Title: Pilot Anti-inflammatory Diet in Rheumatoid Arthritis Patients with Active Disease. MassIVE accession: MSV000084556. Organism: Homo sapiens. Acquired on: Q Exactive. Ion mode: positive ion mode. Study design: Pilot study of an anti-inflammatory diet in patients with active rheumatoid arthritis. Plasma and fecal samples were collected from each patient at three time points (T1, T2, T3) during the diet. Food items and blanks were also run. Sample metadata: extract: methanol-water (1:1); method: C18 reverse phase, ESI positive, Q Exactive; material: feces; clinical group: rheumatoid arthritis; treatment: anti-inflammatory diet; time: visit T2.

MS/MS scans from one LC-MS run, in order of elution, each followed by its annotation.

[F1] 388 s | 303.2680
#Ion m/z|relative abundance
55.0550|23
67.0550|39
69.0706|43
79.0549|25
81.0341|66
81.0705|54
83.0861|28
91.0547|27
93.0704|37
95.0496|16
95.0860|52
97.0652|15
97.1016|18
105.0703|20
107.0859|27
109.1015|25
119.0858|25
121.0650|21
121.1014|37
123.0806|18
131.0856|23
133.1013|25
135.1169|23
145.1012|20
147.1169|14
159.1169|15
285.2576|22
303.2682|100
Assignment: Assigned ions: 81.0705 C6H9+, 81.0341 C5H5O+. Ion formula C21H35O+; adduct and structure open.

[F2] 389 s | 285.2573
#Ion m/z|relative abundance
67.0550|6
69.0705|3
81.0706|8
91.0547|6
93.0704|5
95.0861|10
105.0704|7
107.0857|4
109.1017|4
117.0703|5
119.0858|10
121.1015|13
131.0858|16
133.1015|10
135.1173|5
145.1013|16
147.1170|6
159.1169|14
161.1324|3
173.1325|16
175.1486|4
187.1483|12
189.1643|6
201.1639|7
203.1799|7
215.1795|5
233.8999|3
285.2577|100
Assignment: Fragments: 173.1325 C13H17+, 131.0858 C10H11+. Ion formula C21H33+; adduct and structure open.

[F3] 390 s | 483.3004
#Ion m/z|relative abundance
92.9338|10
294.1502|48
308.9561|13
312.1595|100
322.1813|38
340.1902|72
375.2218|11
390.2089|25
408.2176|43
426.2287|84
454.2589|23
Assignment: No annotation.
